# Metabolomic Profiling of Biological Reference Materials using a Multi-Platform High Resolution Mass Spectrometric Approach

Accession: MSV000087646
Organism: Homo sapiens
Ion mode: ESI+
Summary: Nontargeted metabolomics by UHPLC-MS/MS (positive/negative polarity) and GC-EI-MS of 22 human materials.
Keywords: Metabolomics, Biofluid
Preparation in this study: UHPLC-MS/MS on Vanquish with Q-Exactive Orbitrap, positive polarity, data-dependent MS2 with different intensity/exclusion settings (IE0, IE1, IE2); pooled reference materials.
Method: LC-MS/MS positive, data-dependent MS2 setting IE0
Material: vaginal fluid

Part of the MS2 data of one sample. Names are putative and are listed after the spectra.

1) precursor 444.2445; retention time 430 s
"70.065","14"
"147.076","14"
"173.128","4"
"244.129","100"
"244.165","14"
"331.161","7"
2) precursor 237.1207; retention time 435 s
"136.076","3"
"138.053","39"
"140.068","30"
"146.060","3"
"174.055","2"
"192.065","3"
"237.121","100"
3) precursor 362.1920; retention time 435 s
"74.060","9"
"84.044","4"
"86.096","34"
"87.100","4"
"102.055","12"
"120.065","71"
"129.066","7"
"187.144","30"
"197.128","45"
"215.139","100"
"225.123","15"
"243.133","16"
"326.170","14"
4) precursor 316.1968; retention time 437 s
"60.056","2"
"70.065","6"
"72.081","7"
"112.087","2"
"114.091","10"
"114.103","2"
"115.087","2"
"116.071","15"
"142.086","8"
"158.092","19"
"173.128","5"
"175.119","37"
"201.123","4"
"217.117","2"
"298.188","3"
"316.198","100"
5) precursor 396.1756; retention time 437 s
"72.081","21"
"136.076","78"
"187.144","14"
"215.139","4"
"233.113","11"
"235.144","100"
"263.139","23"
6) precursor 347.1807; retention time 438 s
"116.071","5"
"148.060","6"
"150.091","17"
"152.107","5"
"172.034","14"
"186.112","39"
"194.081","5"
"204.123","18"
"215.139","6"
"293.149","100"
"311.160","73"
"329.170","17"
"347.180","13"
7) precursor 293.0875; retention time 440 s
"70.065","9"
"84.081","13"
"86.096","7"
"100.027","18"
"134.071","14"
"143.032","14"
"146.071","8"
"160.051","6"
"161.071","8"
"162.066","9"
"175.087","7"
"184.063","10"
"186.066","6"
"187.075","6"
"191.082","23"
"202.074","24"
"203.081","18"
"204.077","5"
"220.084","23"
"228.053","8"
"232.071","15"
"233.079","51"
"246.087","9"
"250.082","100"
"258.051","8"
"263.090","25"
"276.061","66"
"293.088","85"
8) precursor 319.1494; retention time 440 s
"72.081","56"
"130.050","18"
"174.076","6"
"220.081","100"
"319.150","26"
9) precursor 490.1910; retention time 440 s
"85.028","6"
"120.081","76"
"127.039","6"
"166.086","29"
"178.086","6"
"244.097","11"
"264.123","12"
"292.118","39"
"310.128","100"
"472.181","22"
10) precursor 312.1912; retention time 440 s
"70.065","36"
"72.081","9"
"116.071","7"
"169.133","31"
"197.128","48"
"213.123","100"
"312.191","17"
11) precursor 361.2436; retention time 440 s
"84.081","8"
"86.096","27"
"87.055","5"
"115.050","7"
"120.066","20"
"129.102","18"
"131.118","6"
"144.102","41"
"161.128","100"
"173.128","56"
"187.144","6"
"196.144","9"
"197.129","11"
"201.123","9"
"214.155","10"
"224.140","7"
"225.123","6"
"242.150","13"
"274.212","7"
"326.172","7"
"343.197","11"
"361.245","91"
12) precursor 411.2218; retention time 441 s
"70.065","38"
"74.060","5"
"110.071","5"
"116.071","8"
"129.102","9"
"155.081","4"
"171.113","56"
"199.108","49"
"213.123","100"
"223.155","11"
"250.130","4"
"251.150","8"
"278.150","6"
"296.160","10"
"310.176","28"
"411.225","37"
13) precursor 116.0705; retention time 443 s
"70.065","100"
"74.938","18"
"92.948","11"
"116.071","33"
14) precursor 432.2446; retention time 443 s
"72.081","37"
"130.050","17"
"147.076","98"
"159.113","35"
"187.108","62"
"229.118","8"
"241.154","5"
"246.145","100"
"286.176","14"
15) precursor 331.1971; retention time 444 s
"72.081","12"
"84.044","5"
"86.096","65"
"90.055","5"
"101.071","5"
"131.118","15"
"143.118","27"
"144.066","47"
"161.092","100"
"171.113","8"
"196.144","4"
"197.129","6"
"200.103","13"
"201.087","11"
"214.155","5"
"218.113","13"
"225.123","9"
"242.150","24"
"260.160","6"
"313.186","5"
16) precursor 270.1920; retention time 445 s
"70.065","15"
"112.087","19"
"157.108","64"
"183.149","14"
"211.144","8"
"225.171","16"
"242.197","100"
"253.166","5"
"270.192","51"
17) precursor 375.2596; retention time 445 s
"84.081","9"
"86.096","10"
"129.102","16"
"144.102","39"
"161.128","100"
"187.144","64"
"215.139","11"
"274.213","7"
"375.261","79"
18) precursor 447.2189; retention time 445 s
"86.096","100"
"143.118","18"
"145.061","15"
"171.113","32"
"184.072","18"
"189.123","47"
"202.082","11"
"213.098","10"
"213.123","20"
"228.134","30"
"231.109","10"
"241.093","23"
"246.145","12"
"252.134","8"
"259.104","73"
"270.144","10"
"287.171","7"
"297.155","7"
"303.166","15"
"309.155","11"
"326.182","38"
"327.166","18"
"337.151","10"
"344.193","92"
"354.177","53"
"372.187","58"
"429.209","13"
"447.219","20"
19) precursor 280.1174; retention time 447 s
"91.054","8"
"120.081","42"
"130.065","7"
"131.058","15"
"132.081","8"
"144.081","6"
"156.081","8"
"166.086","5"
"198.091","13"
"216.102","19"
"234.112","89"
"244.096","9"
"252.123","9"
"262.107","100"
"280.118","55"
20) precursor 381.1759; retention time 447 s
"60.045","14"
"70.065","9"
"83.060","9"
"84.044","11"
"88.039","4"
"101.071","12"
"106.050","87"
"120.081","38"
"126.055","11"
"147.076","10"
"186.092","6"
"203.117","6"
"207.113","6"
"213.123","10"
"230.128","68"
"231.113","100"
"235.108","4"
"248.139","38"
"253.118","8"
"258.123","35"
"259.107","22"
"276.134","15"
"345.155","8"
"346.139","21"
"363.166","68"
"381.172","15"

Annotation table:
1 (444.2445): Likely formula C19H33N5O7 ([M+H]+, ion C19H34N5O7+).
Peaks: 70.065 C4H8N+; 147.076 C5H11N2O3+; 173.128 C8H17N2O2+; 244.129 C10H18N3O4+; 244.165 C11H22N3O3+; 331.161 C13H23N4O6+
2 (237.1207): Likely formula C10H18N2O3 ([M+Na]+, ion C10H18N2NaO3+). Likely class: Carboxylic acids and derivatives. (p = 0.97).
Chance of each structure for C10H18N2O3 [M+Na]+: H-Pro-Val-OH, CC(C)C(NC(=O)C1CCCN1)C(=O)O 10%; Valylproline, CC(C)C(N)C(=O)N1CCCC1C(=O)O 9%; not listed 81%
Peaks: 136.076 C8H10NO+; 138.053 C5H9NNaO2+; 140.068 C5H11NNaO2+; 146.060 C9H8NO+; 237.121 precursor
3 (362.1920): Likely formula C15H27N3O7 ([M+H]+, ion C15H28N3O7+). Likely class: Polypeptides. (p = 0.94).
Chance of each structure for C15H27N3O7 [M+H]+: Leu-Thr-Glu, CC(C)CC(N)C(=O)NC(C(=O)NC(CCC(=O)O)C(=O)O)C(C)O 12%; Ile-Thr-Glu, CCC(C)C(N)C(=O)NC(C(=O)NC(CCC(=O)O)C(=O)O)C(C)O 9%; not listed 79%
Peaks: 74.060 C3H8NO+; 84.044 C4H6NO+; 86.096 C5H12N+; 102.055 C4H8NO2+; 120.065 C4H10NO3+; 129.066 C5H9N2O2+; 187.144 C9H19N2O2+; 197.128 C10H17N2O2+; 215.139 C10H19N2O3+; 225.123 C11H17N2O3+; 243.133 C11H19N2O4+; 326.170 C15H24N3O5+
4 (316.1968): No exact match. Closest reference: isoleucylarginine, CCC(C)C(N)C(=O)NC(CCCN=C(N)N)C(=O)O ([M+H]+ 288.2030), shifted by +27.9949 (+CO). (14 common, 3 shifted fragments) Formula C13H25N5O4, [M+H]+. The scaffold is a hypothesis.
Peaks: 70.065 C4H8N+; 72.081 C4H10N+; 112.087 C5H10N3+; 114.091 C6H12NO+; 114.103 C5H12N3+; 115.087 C5H11N2O+; 116.071 C5H10NO2+; 158.092 C6H12N3O2+; 175.119 C6H15N4O2+; 316.198 precursor
5 (396.1756): Likely formula C18H25N3O7 ([M+H]+, ion C18H26N3O7+). (p = 0.98).
Chance of each structure for C18H25N3O7 [M+H]+: Tyr-Val-Asp, CC(C)C(NC(=O)C(N)Cc1ccc(O)cc1)C(=O)NC(CC(=O)O)C(=O)O 44%; not listed 56%
Peaks: 72.081 C4H10N+; 136.076 C8H10NO+; 187.144 C9H19N2O2+; 215.139 C10H19N2O3+; 233.113 C9H17N2O5+; 235.144 C13H19N2O2+; 263.139 C14H19N2O3+
6 (347.1807): Likely formula C15H26N2O7 ([M+H]+, ion C15H27N2O7+). Likely class: Carboxylic acids and derivatives.
Peaks: 116.071 C5H10NO2+; 148.060 C5H10NO4+; 150.091 C9H12NO+; 152.107 C9H14NO+; 186.112 C9H16NO3+; 204.123 C9H18NO4+; 215.139 C10H19N2O3+; 293.149 C15H21N2O4+; 311.160 C15H23N2O5+; 329.170 C15H25N2O6+; 347.180 precursor
7 (293.0875): Likely formula C12H12N4O5 ([M+H]+, ion C12H13N4O5+). (p = 0.74).
Peaks: 70.065 C4H8N+; 134.071 C7H8N3+; 143.032 C4H5N3O3+•; 146.071 C8H8N3+; 160.051 C8H6N3O+; 161.071 C9H9N2O+; 162.066 C8H8N3O+; 175.087 C10H11N2O+; 184.063 C11H8N2O+•; 186.066 C10H8N3O+; 191.082 C10H11N2O2+; 202.074 C11H10N2O2+•; 203.081 C11H11N2O2+; 220.084 C11H12N2O3+•; 232.071 C11H10N3O3+; 233.079 C11H11N3O3+•; 250.082 C11H12N3O4+; 258.051 C12H8N3O4+; 276.061 C12H10N3O5+; 293.088 precursor
8 (319.1494): Likely formula C13H22N2O7 ([M+H]+, ion C13H23N2O7+). Likely class: Carboxylic acids and derivatives. (p = 0.97).
Peaks: 72.081 C4H10N+; 130.050 C5H8NO3+; 174.076 C7H12NO4+; 220.081 C8H14NO6+; 319.150 precursor
9 (490.1910): Likely formula C21H31NO12 ([M+H]+, ion C21H32NO12+). Likely class: Carboxylic acids and derivatives. (p = 0.96).
Chance of each structure for C21H31NO12 [M+H]+: O=C(O)C(Cc1ccccc1)NCC1(O)OCC(O)C(OC2OC(CO)C(O)C(O)C2O)C1O 24%; O=C(O)C(Cc1ccccc1)NCC1(O)OC(CO)C(OC2OC(CO)C(O)C(O)C2O)C1O (in silico) 6%; not listed 70%
Peaks: 85.028 C4H5O2+; 120.081 C8H10N+; 127.039 C6H7O3+; 166.086 C9H12NO2+; 178.086 C10H12NO2+; 244.097 C14H14NO3+; 264.123 C14H18NO4+; 292.118 C15H18NO5+; 310.128 C15H20NO6+; 472.181 C21H30NO11+
10 (312.1912): Neutral formula C15H25N3O4 ([M+H]+); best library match Val-pro-pro, SMILES CC(C)C(N)C(=O)N1CCCC1C(=O)N1CCCC1C(=O)O. Class: Organic Polymers / Polypeptides.
Peaks: 70.065 C4H8N+ pyrrolinium (proline/pyrrolidine immonium); 72.081 C4H10N+ valine immonium; 116.071 C5H10NO2+; 169.133 C9H17N2O+; 197.128 C10H17N2O2+; 213.123 C10H17N2O3+; 312.191 precursor
11 (361.2436): Likely formula C16H32N4O5 ([M+H]+, ion C16H33N4O5+).
Peaks: 84.081 C5H10N+; 86.096 C5H12N+; 87.055 C3H7N2O+; 115.050 C4H7N2O2+; 120.066 C4H10NO3+; 129.102 C6H13N2O+; 131.118 C6H15N2O+; 144.102 C7H14NO2+; 161.128 C7H17N2O2+; 173.128 C8H17N2O2+; 187.144 C9H19N2O2+; 196.144 C10H18N3O+; 197.129 C10H17N2O2+; 201.123 C9H17N2O3+; 214.155 C10H20N3O2+; 242.150 C11H20N3O3+; 274.212 C13H28N3O3+; 361.245 precursor
12 (411.2218): Likely formula C19H30N4O6 ([M+H]+, ion C19H31N4O6+). Likely class: Polypeptides.
Chance of each structure for C19H30N4O6 [M+H]+: CC(O)C(N)C(=O)N1CCCC1C(=O)N1CCCC1C(=O)N1CCCC1C(=O)O (in silico) 22%; not listed 78%
Peaks: 70.065 C4H8N+; 74.060 C3H8NO+; 110.071 C5H8N3+; 116.071 C5H10NO2+; 129.102 C6H13N2O+; 155.081 C7H11N2O2+; 171.113 C8H15N2O2+; 199.108 C9H15N2O3+; 213.123 C10H17N2O3+; 223.155 C11H19N4O+; 251.150 C12H19N4O2+; 278.150 C14H20N3O3+; 296.160 C14H22N3O4+; 310.176 C15H24N3O4+; 411.225 precursor
13 (116.0705): Best structure, with high confidence: Proline, O=C(O)C1CCCN1 (C5H9NO2, [M+H]+). Likely class: Carboxylic acids and derivatives.
Chance of each structure for C5H9NO2 [M+H]+: Proline, O=C(O)C1CCCN1 97%; not listed 3%
Peaks: 70.065 C4H8N+ pyrrolinium (proline/pyrrolidine immonium); 116.071 precursor
14 (432.2446): Likely formula C18H33N5O7 ([M+H]+, ion C18H34N5O7+). Likely class: Carboxylic acids and derivatives. (p = 0.98).
Chance of each structure for C18H33N5O7 [M+H]+: CC(C)C(NC(=O)C(N)CO)C(=O)NC(C(=O)NC(CCC(N)=O)C(=O)O)C(C)C (in silico) 17%; not listed 83%
Peaks: 72.081 C4H10N+; 130.050 C5H8NO3+; 147.076 C5H11N2O3+; 159.113 C7H15N2O2+; 187.108 C8H15N2O3+; 229.118 C10H17N2O4+; 241.154 C12H21N2O3+; 246.145 C10H20N3O4+; 286.176 C13H24N3O4+
15 (331.1971): Likely formula C14H26N4O5 ([M+H]+, ion C14H27N4O5+).
Peaks: 72.081 C4H10N+; 84.044 C4H6NO+; 86.096 C5H12N+; 90.055 C3H8NO2+; 101.071 C4H9N2O+; 131.118 C6H15N2O+; 143.118 C7H15N2O+; 144.066 C6H10NO3+; 161.092 C6H13N2O3+; 171.113 C8H15N2O2+; 196.144 C10H18N3O+; 197.129 C10H17N2O2+; 200.103 C8H14N3O3+; 201.087 C8H13N2O4+; 214.155 C10H20N3O2+; 218.113 C8H16N3O4+; 225.123 C11H17N2O3+; 242.150 C11H20N3O3+; 260.160 C11H22N3O4+; 313.186 C14H25N4O4+
16 (270.1920): Ion formula probably C12H24N5O2+. Likely class: Carboxylic acids and derivatives. (p = 0.83).
Peaks: 70.065 C4H8N+; 112.087 C5H10N3+; 157.108 C6H13N4O+; 183.149 C10H19N2O+; 211.144 C11H19N2O2+; 225.171 C11H21N4O+; 242.197 C11H24N5O+; 253.166 C12H21N4O2+; 270.192 precursor
17 (375.2596): Likely formula C17H34N4O5 ([M+H]+, ion C17H35N4O5+). Likely class: Polypeptides.
Peaks: 84.081 C5H10N+; 86.096 C5H12N+; 129.102 C6H13N2O+; 144.102 C7H14NO2+; 161.128 C7H17N2O2+; 187.144 C9H19N2O2+; 215.139 C10H19N2O3+; 274.213 C13H28N3O3+; 375.261 precursor
18 (447.2189): Likely formula C17H30N6O8 ([M+H]+, ion C17H31N6O8+). Likely class: Polypeptides.
Peaks: 86.096 C5H12N+; 143.118 C7H15N2O+; 145.061 C5H9N2O3+; 171.113 C8H15N2O2+; 184.072 C7H10N3O3+; 189.123 C8H17N2O3+; 202.082 C7H12N3O4+; 213.098 C8H13N4O3+; 213.123 C10H17N2O3+; 228.134 C10H18N3O3+; 231.109 C8H15N4O4+; 241.093 C9H13N4O4+; 246.145 C10H20N3O4+; 252.134 C12H18N3O3+; 259.104 C9H15N4O5+; 270.144 C12H20N3O4+; 287.171 C12H23N4O4+; 297.155 C13H21N4O4+; 303.166 C12H23N4O5+; 326.182 C14H24N5O4+; 327.166 C14H23N4O5+; 337.151 C15H21N4O5+; 344.193 C14H26N5O5+; 354.177 C15H24N5O5+; 372.187 C15H26N5O6+; 429.209 C17H29N6O7+; 447.219 precursor
19 (280.1174): Ion formula C14H18NO5+; adduct and structure open. Likely class: Carboxylic acids and derivatives. (p = 0.99).
Peaks: 91.054 C7H7+; 120.081 C8H10N+; 130.065 C9H8N+; 132.081 C9H10N+; 144.081 C10H10N+; 156.081 C11H10N+; 166.086 C9H12NO2+; 198.091 C13H12NO+; 216.102 C13H14NO2+; 234.112 C13H16NO3+; 244.096 C14H14NO3+; 252.123 C13H18NO4+; 262.107 C14H16NO4+; 280.118 precursor
20 (381.1759): Likely formula C17H24N4O6 ([M+H]+, ion C17H25N4O6+). Likely class: Polypeptides.
Chance of each structure for C17H24N4O6 [M+H]+: Gln-Phe-Ser, NC(=O)CCC(N)C(=O)NC(Cc1ccccc1)C(=O)NC(CO)C(=O)O 49%; not listed 51%
Peaks: 60.045 C2H6NO+; 70.065 C4H8N+; 83.060 C4H7N2+; 84.044 C4H6NO+; 88.039 C3H6NO2+; 101.071 C4H9N2O+; 106.050 C3H8NO3+; 120.081 C8H10N+; 126.055 C6H8NO2+; 147.076 C5H11N2O3+; 186.092 C12H12NO+; 203.117 C12H15N2O+; 207.113 C11H15N2O2+; 213.123 C10H17N2O3+; 230.128 C13H16N3O+; 231.113 C13H15N2O2+; 235.108 C12H15N2O3+; 248.139 C13H18N3O2+; 253.118 C12H17N2O4+; 258.123 C14H16N3O2+; 259.107 C14H15N2O3+; 276.134 C14H18N3O3+; 345.155 C17H21N4O4+; 346.139 C17H20N3O5+; 363.166 C17H23N4O5+
